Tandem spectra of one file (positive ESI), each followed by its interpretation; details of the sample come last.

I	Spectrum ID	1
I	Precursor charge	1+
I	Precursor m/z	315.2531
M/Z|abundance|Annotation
203.1278|1.000|C10H19O4+
139.1117|0.843|C9H15O+
121.1011|0.623|C9H13+
259.1899|0.492|C14H27O4+
69.0699|0.427|C5H9+
93.0698|0.396|C7H9+
81.0698|0.319|C6H9+
97.1010|0.207|C7H13+
97.0648|0.175|C6H9O+
79.0542|0.150|C6H7+
55.0545|0.148|C4H7+
95.0854|0.129|C7H11+
67.0543|0.127|C5H7+
83.0492|0.121|C5H7O+
157.1234|0.096|
149.0962|0.078|C10H13O+
185.1170|0.075|C10H17O3+
57.0701|0.072|C4H9+
107.0857|0.066|C8H11+
71.8814|0.047|
141.1091|0.045|
Annotation: Level 2: Dibutyl sebacate | C18H34O4 | [M+H]+ | CCCCOC(=O)CCCCCCCCC(=O)OCCCC. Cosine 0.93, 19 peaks. It comes off at 222 s.

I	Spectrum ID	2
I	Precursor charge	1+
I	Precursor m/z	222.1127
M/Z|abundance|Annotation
222.1124|1.000|C12H16NO3+ precursor
58.0654|0.562|C3H8N+
119.0491|0.407|C8H7O+
91.0542|0.406|C7H7+
178.1228|0.347|C11H16NO+
135.0442|0.276|C8H7O2+
163.0387|0.188|C9H7O3+
118.0412|0.153|C8H6O+•
107.0491|0.084|C7H7O+
59.0731|0.075|
60.0810|0.032|C3H10N+
Annotation: Ion formula C12H16NO3+; adduct and structure open. It comes off at 222 s.

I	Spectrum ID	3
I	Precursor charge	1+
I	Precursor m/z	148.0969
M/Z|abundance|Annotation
148.0969|1.000|C6H14NO3+ precursor
102.0914|0.260|C5H12NO+
58.0652|0.067|C3H8N+
125.9611|0.065|
107.9498|0.050|
69.0449|0.043|
60.0809|0.042|C3H10N+
Annotation: Ion formula C6H14NO3+; adduct and structure open. It comes off at 223 s.

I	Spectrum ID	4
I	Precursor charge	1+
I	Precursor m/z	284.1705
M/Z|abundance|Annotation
99.0441|1.000|C5H7O2+
73.0284|0.270|C3H5O2+
117.0544|0.227|C5H9O3+
249.1329|0.184|C11H21O6+
89.0598|0.170|C4H9O2+
267.1430|0.099|C11H23O7+
55.0182|0.088|C3H3O+
257.2148|0.066|
161.0814|0.062|
140.8899|0.060|
114.8469|0.057|
Annotation: C11H26NO7+; most likely C11H22O7 as [M+NH4]+. No structure assigned. It comes off at 224 s.
Candidates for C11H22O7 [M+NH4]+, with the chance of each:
  O=C(O)CCOCCOCCOCCOCCO (in silico) 10%
  O=C(CCOCCOCCOCCO)OCCO (in silico) 5%
  something else 85%

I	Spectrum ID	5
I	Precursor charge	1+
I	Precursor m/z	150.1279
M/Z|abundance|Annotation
91.0542|1.000|C7H7+
119.0855|0.341|C9H11+
150.1279|0.155|C10H16N+ precursor
90.9029|0.025|
87.0555|0.020|
Annotation: Ion formula C10H16N+; adduct and structure open. Class: Benzene and substituted derivatives. It comes off at 225 s.

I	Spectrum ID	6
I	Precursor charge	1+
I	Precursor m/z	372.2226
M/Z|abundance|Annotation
99.0441|1.000|C5H7O2+
249.1327|0.152|
73.0283|0.123|C3H5O2+
89.0598|0.113|C4H9O2+
55.0181|0.092|C3H3O+
117.0544|0.085|C5H9O3+
355.1958|0.076|C15H31O9+
205.1067|0.068|
327.1339|0.044|
178.0506|0.043|C9H8NO3+
308.1879|0.038|
213.1720|0.035|
102.0895|0.034|
104.0393|0.033|
74.0354|0.032|
Annotation: C15H34NO9+; most likely C15H30O9 as [M+NH4]+. No structure assigned. It comes off at 225 s.
Candidates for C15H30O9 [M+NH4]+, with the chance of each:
  O=C(O)CCOCCOCCOCCOCCOCCOCCO 21%
  O=C(CCOCCOCCO)OCCOCCOCCOCCO (in silico) 5%
  O=C(CCOCCOCCOCCO)OCCOCCOCCO (in silico) 3%
  O=C(CCOCCOCCOCCOCCO)OCCOCCO (in silico) 3%
  something else 68%

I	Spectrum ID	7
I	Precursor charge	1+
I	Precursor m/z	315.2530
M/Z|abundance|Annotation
203.1277|1.000|C10H19O4+
121.1012|0.575|C9H13+
139.1118|0.504|C9H15O+
259.1902|0.426|C14H27O4+
69.0699|0.309|C5H9+
93.0699|0.271|C7H9+
81.0699|0.240|C6H9+
97.1012|0.227|C7H13+
55.0545|0.176|C4H7+
79.0542|0.126|C6H7+
95.0854|0.123|C7H11+
97.0647|0.106|C6H9O+
111.1167|0.104|C8H15+
149.0962|0.100|C10H13O+
67.0544|0.094|C5H7+
57.0700|0.082|C4H9+
107.0852|0.073|C8H11+
185.1177|0.073|C10H17O3+
157.1226|0.072|C9H17O2+
149.0597|0.050|
83.0491|0.045|C5H7O+
167.1071|0.043|C10H15O2+
271.8750|0.040|
69.0469|0.033|
Annotation: Neutral formula C18H34O4 ([M+H]+); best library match Dibutyl sebacate, SMILES CCCCOC(=O)CCCCCCCCC(=O)OCCCC. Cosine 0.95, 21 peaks. It comes off at 225 s.

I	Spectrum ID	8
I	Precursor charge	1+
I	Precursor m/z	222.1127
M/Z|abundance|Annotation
222.1122|1.000|C12H16NO3+ precursor
58.0654|0.615|C3H8N+
119.0492|0.490|C8H7O+
91.0542|0.445|C7H7+
178.1227|0.404|C11H16NO+
135.0439|0.367|C8H7O2+
163.0389|0.143|C9H7O3+
118.0412|0.123|C8H6O+•
107.0492|0.118|C7H7O+
59.0731|0.075|
71.0762|0.038|
102.0261|0.034|
53.9902|0.032|
Annotation: Ion formula C12H16NO3+; adduct and structure open. It comes off at 226 s.

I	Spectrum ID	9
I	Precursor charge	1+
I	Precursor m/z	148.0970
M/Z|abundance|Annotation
148.0968|1.000|C6H14NO3+ precursor
102.0913|0.200|C5H12NO+
58.0653|0.103|C3H8N+
121.0281|0.050|
89.9395|0.048|
104.0705|0.042|C4H10NO2+
70.1031|0.041|
Annotation: Ion formula C6H14NO3+; adduct and structure open. It comes off at 227 s.

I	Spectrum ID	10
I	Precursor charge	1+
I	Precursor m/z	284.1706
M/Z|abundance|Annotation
99.0441|1.000|C5H7O2+
73.0284|0.205|C3H5O2+
117.0548|0.171|C5H9O3+
89.0598|0.171|C4H9O2+
249.1345|0.110|
267.1447|0.096|C11H23O7+
161.0806|0.090|
113.9640|0.066|
60.9614|0.061|
251.2795|0.055|
Annotation: C11H26NO7+; most likely C11H22O7 as [M+NH4]+. No structure assigned. It comes off at 227 s.
Candidates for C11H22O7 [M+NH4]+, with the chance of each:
  O=C(O)CCOCCOCCOCCOCCO (in silico) 10%
  O=C(CCOCCOCCOCCO)OCCO (in silico) 5%
  something else 85%

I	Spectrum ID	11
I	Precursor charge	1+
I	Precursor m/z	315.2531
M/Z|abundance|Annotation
203.1276|1.000|C10H19O4+
139.1117|0.737|C9H15O+
259.1896|0.552|C14H27O4+
121.1013|0.540|C9H13+
69.0701|0.431|C5H9+
81.0699|0.324|C6H9+
93.0699|0.280|C7H9+
97.1011|0.221|C7H13+
111.1167|0.123|C8H15+
55.0545|0.123|C4H7+
97.0647|0.122|C6H9O+
57.0700|0.116|C4H9+
157.1225|0.108|C9H17O2+
149.0960|0.108|C10H13O+
107.0855|0.107|C8H11+
95.0855|0.107|C7H11+
67.0543|0.082|C5H7+
79.0542|0.079|C6H7+
131.0853|0.076|C10H11+
83.0491|0.069|C5H7O+
282.2948|0.062|
167.1060|0.060|C10H15O2+
185.1177|0.060|C10H17O3+
215.1635|0.050|
102.9549|0.047|
61.0050|0.047|
106.9271|0.046|
89.0658|0.046|
Annotation: Level 2: Dibutyl sebacate | C18H34O4 | [M+H]+ | CCCCOC(=O)CCCCCCCCC(=O)OCCCC. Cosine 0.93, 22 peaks. It comes off at 228 s.

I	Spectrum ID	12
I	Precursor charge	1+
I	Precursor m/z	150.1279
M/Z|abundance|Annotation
91.0542|1.000|C7H7+
119.0857|0.290|C9H11+
150.1270|0.141|C10H16N+ precursor
122.0317|0.022|
Annotation: Ion formula C10H16N+; adduct and structure open. Class: Benzene and substituted derivatives. It comes off at 228 s.

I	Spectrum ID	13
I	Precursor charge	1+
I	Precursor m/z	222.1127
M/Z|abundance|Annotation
222.1122|1.000|C12H16NO3+ precursor
58.0654|0.547|C3H8N+
119.0490|0.472|C8H7O+
91.0542|0.429|C7H7+
135.0438|0.355|C8H7O2+
178.1227|0.354|C11H16NO+
118.0412|0.129|C8H6O+•
163.0389|0.120|C9H7O3+
59.0732|0.099|
107.0491|0.060|C7H7O+
59.9625|0.034|
Annotation: Ion formula C12H16NO3+; adduct and structure open. It comes off at 229 s.

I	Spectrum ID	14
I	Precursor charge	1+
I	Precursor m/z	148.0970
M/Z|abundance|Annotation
148.0967|1.000|C6H14NO3+ precursor
102.0913|0.198|C5H12NO+
121.0288|0.060|
58.0654|0.057|C3H8N+
60.0809|0.052|C3H10N+
59.0727|0.034|
Annotation: Ion formula C6H14NO3+; adduct and structure open. It comes off at 230 s.

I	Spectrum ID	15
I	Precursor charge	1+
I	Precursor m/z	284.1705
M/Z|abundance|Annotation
99.0441|1.000|C5H7O2+
117.0545|0.250|C5H9O3+
73.0283|0.163|C3H5O2+
89.0597|0.149|C4H9O2+
249.1329|0.149|C11H21O6+
161.0819|0.091|
125.9491|0.069|
194.0019|0.068|
54.9231|0.050|
Annotation: C11H26NO7+; most likely C11H22O7 as [M+NH4]+. No structure assigned. It comes off at 231 s.
Candidates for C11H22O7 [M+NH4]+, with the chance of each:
  O=C(O)CCOCCOCCOCCOCCO (in silico) 10%
  O=C(CCOCCOCCOCCO)OCCO (in silico) 5%
  something else 85%

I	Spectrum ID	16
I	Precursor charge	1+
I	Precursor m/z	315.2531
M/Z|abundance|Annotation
203.1277|1.000|C10H19O4+
139.1118|0.589|C9H15O+
121.1011|0.563|C9H13+
259.1897|0.463|C14H27O4+
93.0698|0.353|C7H9+
69.0698|0.342|C5H9+
81.0698|0.219|C6H9+
55.0544|0.203|C4H7+
97.1012|0.173|C7H13+
79.0542|0.128|C6H7+
95.0855|0.127|C7H11+
97.0648|0.117|C6H9O+
67.0542|0.099|C5H7+
83.0490|0.096|C5H7O+
57.0700|0.095|C4H9+
107.0850|0.082|C8H11+
157.1226|0.074|C9H17O2+
149.0960|0.074|C10H13O+
302.9701|0.053|
111.1163|0.049|C8H15+
91.8670|0.048|
56.9430|0.047|
79.0496|0.046|
90.0324|0.044|
51.0217|0.039|
Annotation: Neutral formula C18H34O4 ([M+H]+); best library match Dibutyl sebacate, SMILES CCCCOC(=O)CCCCCCCCC(=O)OCCCC. Stereochemistry is not determined. Compound class: Lipids and lipid-like molecules > Fatty Acyls. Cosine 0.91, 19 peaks. It comes off at 232 s.

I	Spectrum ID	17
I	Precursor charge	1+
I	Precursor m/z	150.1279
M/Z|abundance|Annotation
91.0542|1.000|C7H7+
119.0855|0.283|C9H11+
150.1275|0.116|C10H16N+ precursor
Annotation: Ion formula C10H16N+; adduct and structure open. Class: Benzene and substituted derivatives. It comes off at 232 s.

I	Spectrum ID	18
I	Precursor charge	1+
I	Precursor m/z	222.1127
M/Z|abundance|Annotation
222.1122|1.000|C12H16NO3+ precursor
58.0653|0.541|C3H8N+
119.0492|0.384|C8H7O+
178.1227|0.360|C11H16NO+
91.0542|0.352|C7H7+
135.0439|0.351|C8H7O2+
163.0389|0.185|C9H7O3+
118.0414|0.157|C8H6O+•
107.0487|0.084|C7H7O+
216.7782|0.042|
121.8829|0.036|
Annotation: Ion formula C12H16NO3+; adduct and structure open. It comes off at 233 s.

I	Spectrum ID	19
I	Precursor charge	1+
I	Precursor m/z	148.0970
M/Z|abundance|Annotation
148.0967|1.000|C6H14NO3+ precursor
102.0913|0.300|C5H12NO+
58.0653|0.088|C3H8N+
121.0285|0.057|
60.0810|0.050|C3H10N+
121.9900|0.047|
102.1033|0.044|
59.0732|0.039|
Annotation: Ion formula C6H14NO3+; adduct and structure open. It comes off at 233 s.

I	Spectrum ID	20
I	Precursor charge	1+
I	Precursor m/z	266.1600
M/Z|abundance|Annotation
99.0441|1.000|C5H7O2+
249.1328|0.317|C11H21O6+
73.0285|0.137|C3H5O2+
117.0542|0.121|C5H9O3+
161.0807|0.080|C7H13O4+
55.0182|0.070|C3H3O+
93.0985|0.055|
Annotation: Ion formula C11H24NO6+; adduct and structure open. It comes off at 234 s.

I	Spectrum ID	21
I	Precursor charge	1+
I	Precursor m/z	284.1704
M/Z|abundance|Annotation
99.0441|1.000|C5H7O2+
73.0284|0.242|C3H5O2+
117.0547|0.240|C5H9O3+
89.0596|0.145|C4H9O2+
249.1322|0.136|C11H21O6+
267.1437|0.133|C11H23O7+
55.0182|0.112|C3H3O+
189.8243|0.065|
64.8933|0.058|
Annotation: Ion formula C11H26NO7+; adduct and structure open. It comes off at 235 s.

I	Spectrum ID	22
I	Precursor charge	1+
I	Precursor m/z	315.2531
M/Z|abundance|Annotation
203.1278|1.000|C10H19O4+
139.1118|0.694|C9H15O+
121.1011|0.581|C9H13+
259.1897|0.455|C14H27O4+
69.0698|0.436|C5H9+
93.0699|0.333|C7H9+
81.0700|0.230|C6H9+
95.0855|0.135|C7H11+
97.1012|0.128|C7H13+
97.0650|0.123|C6H9O+
131.0856|0.118|C10H11+
149.0958|0.117|C10H13O+
111.1168|0.092|C8H15+
55.0545|0.090|C4H7+
79.0543|0.083|C6H7+
157.1222|0.079|C9H17O2+
57.0700|0.065|C4H9+
107.0860|0.064|C8H11+
185.1170|0.060|C10H17O3+
149.0603|0.056|
96.0826|0.046|
135.8776|0.045|
109.8859|0.043|
75.8888|0.042|
Annotation: C18H34O4, seen as [M+H]+. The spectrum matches Dibutyl sebacate, O(CCCC)C(=O)CCCCCCCCC(=O)OCCCC (MSI level 2). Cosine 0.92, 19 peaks. It comes off at 235 s.

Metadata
Instrument: Q Exactive
Run type: blank
Data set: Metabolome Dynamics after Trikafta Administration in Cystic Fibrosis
